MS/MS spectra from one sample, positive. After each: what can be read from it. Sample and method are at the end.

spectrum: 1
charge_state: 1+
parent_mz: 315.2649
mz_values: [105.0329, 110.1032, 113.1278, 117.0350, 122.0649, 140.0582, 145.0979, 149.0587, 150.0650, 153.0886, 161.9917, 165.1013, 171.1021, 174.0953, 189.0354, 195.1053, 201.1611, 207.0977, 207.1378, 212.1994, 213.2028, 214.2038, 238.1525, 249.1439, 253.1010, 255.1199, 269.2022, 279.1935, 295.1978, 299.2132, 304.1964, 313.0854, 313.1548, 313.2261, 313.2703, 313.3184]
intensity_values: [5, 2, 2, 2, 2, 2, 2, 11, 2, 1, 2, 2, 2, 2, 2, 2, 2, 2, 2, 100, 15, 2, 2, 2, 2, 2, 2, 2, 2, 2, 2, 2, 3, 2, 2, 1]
label: ["C7H5O+", null, null, null, null, null, null, "C9H9O2+ loss of C8H26N2O", null, null, null, null, null, null, null, null, null, null, null, "C13H26NO+ loss of C4H9NO2", null, null, null, null, null, null, null, null, null, null, null, null, null, null, null, null]
Annotation: The ion is C17H35N2O3+. Observed at 4.0 min.
Ranked candidates for C17H34N2O3 [M+H]+: 2-[3-(decanoylamino)propyl-dimethylazaniumyl]acetate, CCCCCCCCCC(=O)NCCC[N+](C)(C)CC(=O)[O-]: 53%; other: 47%

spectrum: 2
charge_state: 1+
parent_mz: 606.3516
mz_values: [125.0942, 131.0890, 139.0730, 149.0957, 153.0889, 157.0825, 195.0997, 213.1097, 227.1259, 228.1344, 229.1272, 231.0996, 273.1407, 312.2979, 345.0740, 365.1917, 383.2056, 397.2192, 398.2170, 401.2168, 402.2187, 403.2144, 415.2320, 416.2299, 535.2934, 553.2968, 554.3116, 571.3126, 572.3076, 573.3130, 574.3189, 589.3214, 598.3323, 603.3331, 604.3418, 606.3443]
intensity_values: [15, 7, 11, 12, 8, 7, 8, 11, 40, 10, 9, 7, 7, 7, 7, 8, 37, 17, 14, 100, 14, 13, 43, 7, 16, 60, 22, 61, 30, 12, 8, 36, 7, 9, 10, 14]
label: ["C8H13O+", null, "C8H11O2+", "C10H13O+", "C9H13O2+", null, "C11H15O3+", "C11H17O4+", "C12H19O4+", null, null, "C14H15O3+", null, null, null, null, "C20H31O7+", "C21H33O7+", "C20H32NO7+", "C20H33O8+", null, "C16H35O11+", "C21H35O8+ loss of C8H17NO4", "C20H34NO8+ loss of C9H18O4", null, "C29H45O10+ loss of 2 H2O + NH3", "C25H48NO12+ loss of C4H4", "C29H47O11+ loss of H2O + NH3", "C28H46NO11+ loss of CH6O", null, "C28H48NO11+ loss of CH4O", "C29H49O12+ loss of NH3", null, null, null, null]
Annotation: The ion is C29H52NO12+. Class: Glycerolipids. Observed at 5.0 min.

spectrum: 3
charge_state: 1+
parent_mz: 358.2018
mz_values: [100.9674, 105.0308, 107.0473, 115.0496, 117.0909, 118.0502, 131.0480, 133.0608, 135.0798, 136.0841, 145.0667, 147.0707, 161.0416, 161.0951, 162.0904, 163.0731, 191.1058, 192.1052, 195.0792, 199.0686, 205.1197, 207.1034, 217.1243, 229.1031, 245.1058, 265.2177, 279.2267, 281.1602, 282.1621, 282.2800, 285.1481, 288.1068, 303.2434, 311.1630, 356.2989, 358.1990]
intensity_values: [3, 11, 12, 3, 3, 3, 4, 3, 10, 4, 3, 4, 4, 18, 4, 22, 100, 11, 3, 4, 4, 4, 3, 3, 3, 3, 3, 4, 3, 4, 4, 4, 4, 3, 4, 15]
label: [null, null, "C7H7O+", null, null, null, null, null, "C9H11O+", null, null, null, null, "C11H13O+ loss of C10H15NO3", "C10H12NO+ loss of C11H16O3", "C10H11O2+ loss of C11H17NO2", "C12H15O2+ loss of C9H13NO2", null, null, null, null, null, null, null, null, null, null, null, null, null, null, null, null, null, null, "precursor"]
Annotation: The ion is C21H28NO4+. Class: Benzene and substituted derivatives. Observed at 5.6 min.

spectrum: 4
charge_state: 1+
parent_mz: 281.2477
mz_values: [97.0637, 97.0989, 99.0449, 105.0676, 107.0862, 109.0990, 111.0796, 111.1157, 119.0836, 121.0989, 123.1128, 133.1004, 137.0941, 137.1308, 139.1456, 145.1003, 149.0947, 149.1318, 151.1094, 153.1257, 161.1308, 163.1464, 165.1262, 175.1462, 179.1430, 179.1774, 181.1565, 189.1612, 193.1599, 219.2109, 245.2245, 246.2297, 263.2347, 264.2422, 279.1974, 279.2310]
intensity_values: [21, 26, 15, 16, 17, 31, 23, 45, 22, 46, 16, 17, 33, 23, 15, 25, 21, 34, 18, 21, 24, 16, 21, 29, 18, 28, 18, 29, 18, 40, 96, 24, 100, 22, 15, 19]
label: ["C6H9O+ loss of C12H24O", "C7H13+ loss of C11H20O2", "C5H7O2+ loss of C13H26", "C8H9+ loss of C10H24O2", "C8H11+ loss of C10H22O2", "C8H13+ loss of C10H20O2", "C7H11O+ loss of C11H22O", "C8H15+ loss of C10H18O2", "C9H11+ loss of C9H22O2", "C9H13+ loss of C9H20O2", null, "C10H13+ loss of C8H20O2", "C9H13O+ loss of C9H20O", "C10H17+ loss of C8H16O2", "C10H19+ loss of C8H14O2", "C11H13+ loss of C7H20O2", "C10H13O+ loss of C8H20O", "C11H17+ loss of C7H16O2", "C10H15O+ loss of C8H18O", "C10H17O+ loss of C8H16O", null, "C12H19+ loss of C6H14O2", "C11H17O+ loss of C7H16O", null, "C12H19O+ loss of C6H14O", "C13H23+ loss of C5H10O2", "C12H21O+ loss of C6H12O", null, "C13H21O+ loss of C5H12O", "C16H27+ loss of C2H6O2", "C18H29+ loss of 2 H2O", null, "C18H31O+ loss of H2O", null, null, null]
Annotation: The ion is C18H33O2+. Observed at 6.2 min.

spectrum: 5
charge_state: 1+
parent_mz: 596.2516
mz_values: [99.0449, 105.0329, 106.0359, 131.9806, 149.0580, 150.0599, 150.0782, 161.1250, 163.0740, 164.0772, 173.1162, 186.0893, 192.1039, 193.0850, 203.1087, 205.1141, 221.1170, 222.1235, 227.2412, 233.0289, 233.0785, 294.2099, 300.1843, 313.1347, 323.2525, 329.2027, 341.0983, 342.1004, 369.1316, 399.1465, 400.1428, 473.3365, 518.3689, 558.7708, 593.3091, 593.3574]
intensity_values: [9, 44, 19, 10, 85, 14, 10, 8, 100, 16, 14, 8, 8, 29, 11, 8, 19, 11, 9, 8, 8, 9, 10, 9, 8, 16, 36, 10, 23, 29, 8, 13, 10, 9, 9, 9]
label: ["C5H7O2+", "C7H5O+", null, null, "C9H9O2+", null, null, null, "C10H11O2+", null, "C9H17O3+", "C12H12NO+", null, "C11H13O3+", null, null, "C13H17O3+", null, null, "C8H9O8+", "C13H13O4+", null, null, null, null, null, "C19H17O6+", null, "C21H21O6+", null, null, null, null, null, null, null]
Annotation: The ion is C32H38NO10+. Observed at 6.5 min.

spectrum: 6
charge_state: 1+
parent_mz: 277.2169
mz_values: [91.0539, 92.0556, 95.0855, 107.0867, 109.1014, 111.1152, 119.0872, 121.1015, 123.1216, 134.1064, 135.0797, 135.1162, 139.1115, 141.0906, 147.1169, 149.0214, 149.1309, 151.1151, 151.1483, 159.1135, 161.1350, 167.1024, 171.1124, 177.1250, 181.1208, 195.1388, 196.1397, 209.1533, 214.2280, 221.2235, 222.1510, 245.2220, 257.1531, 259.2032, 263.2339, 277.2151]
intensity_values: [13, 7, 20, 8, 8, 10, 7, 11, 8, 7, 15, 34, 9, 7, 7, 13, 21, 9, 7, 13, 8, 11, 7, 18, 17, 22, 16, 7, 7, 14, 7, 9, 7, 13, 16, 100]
label: ["C7H7+ loss of C11H22O2", null, "C7H11+ loss of C11H18O2", "C8H11+ loss of C10H18O2", "C8H13+ loss of C10H16O2", "C8H15+ loss of C10H14O2", null, "C9H13+ loss of C9H16O2", null, null, "C9H11O+ loss of C9H18O", "C10H15+ loss of C8H14O2", "C9H15O+ loss of C9H14O", "C8H13O2+ loss of C10H16", "C11H15+ loss of C7H14O2", null, "C11H17+ loss of C7H12O2", null, "C11H19+ loss of C7H10O2", null, null, null, null, "C12H17O+ loss of C6H12O", "C11H17O2+ loss of C7H12", "C12H19O2+ loss of C6H10", null, "C13H21O2+ loss of C5H8", null, "C16H29+ loss of C2O2", null, null, null, "C18H27O+ loss of H2O", null, "precursor"]
Annotation: The ion is C18H29O2+. Observed at 6.8 min.

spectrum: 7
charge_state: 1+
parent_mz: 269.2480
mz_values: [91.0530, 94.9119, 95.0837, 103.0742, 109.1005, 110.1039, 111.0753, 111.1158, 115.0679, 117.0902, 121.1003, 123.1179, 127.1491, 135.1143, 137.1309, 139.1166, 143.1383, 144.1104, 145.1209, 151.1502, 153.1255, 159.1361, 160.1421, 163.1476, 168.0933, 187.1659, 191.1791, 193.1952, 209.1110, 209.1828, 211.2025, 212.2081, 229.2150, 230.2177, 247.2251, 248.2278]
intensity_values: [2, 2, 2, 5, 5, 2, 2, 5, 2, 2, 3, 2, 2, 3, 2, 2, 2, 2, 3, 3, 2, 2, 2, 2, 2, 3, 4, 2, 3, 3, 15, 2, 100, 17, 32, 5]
label: [null, null, null, "C5H11O2+ loss of C12H22", "C8H13+ loss of C9H20O2", null, null, "C8H15+ loss of C9H18O2", null, null, null, null, null, null, null, null, null, null, null, null, null, null, null, null, null, null, null, null, null, null, "C14H27O+ loss of C3H6O", null, "C14H29O2+ loss of C3H4", null, null, null]
Annotation: The ion is C17H33O2+. Class: Fatty Acyls. Observed at 7.0 min.

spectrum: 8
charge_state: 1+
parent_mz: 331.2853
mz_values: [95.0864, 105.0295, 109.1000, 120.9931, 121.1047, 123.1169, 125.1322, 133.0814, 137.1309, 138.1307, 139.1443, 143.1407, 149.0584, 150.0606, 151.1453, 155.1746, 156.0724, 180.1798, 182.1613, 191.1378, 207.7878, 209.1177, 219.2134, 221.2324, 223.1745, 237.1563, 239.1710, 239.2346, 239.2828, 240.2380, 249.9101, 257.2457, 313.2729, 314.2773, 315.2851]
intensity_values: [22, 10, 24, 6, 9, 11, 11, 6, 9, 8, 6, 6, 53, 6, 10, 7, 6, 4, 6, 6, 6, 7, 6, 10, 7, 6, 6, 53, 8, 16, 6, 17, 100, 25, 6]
label: ["C7H11+", null, "C8H13+", null, null, "C9H15+", "C9H17+", null, "C10H17+ loss of C9H22O4", null, null, "C9H19O+ loss of C10H20O3", null, null, null, null, null, null, null, null, null, null, null, null, null, null, null, "C16H31O+ loss of C3H8O3", null, null, null, "C16H33O2+ loss of C3H6O2", "C19H37O3+ loss of H2O", null, null]
Annotation: Likely formula C19H38O4 ([M+H]+, ion C19H39O4+). Observed at 7.1 min.

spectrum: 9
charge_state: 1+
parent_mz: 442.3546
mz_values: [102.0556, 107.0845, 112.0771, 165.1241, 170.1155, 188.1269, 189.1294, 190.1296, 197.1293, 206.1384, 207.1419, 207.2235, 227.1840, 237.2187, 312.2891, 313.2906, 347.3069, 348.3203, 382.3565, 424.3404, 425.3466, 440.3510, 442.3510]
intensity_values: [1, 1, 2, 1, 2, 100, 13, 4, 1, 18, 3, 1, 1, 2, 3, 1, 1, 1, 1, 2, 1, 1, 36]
label: [null, null, null, null, null, "C9H18NO3+", null, null, null, "C9H20NO4+", null, null, null, null, null, null, null, null, null, null, null, null, "precursor"]
Annotation: Likely formula C25H47NO5 ([M+H]+, ion C25H48NO5+). Class: Fatty Acyls. Observed at 7.2 min.

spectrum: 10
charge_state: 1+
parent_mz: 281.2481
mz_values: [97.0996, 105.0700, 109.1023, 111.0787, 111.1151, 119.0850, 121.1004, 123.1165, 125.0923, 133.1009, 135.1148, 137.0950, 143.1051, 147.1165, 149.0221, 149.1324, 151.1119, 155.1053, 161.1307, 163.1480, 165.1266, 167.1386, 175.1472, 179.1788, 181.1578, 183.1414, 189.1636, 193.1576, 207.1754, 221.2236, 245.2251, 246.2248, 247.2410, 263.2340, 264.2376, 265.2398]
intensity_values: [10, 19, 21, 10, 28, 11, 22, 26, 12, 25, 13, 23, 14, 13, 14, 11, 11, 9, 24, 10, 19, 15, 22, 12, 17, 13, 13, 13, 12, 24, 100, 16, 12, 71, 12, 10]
label: ["C7H13+ loss of C11H20O2", "C8H9+ loss of C10H24O2", "C8H13+ loss of C10H20O2", "C7H11O+ loss of C11H22O", "C8H15+ loss of C10H18O2", "C9H11+ loss of C9H22O2", "C9H13+ loss of C9H20O2", "C9H15+ loss of C9H18O2", null, "C10H13+ loss of C8H20O2", "C10H15+ loss of C8H18O2", "C9H13O+ loss of C9H20O", "C8H15O2+ loss of C10H18", "C11H15+ loss of C7H18O2", null, "C11H17+ loss of C7H16O2", "C10H15O+ loss of C8H18O", "C9H15O2+ loss of C9H18", null, "C12H19+ loss of C6H14O2", "C11H17O+ loss of C7H16O", null, null, "C13H23+ loss of C5H10O2", "C12H21O+ loss of C6H12O", null, null, "C13H21O+ loss of C5H12O", "C14H23O+ loss of C4H10O", "C16H29+ loss of C2H4O2", "C18H29+ loss of 2 H2O", null, null, "C18H31O+ loss of H2O", null, null]
Annotation: The ion is C18H33O2+. Observed at 7.5 min.

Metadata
Source: Homo sapiens
MS platform: maXis
Sample metadata: material: skin swab
Data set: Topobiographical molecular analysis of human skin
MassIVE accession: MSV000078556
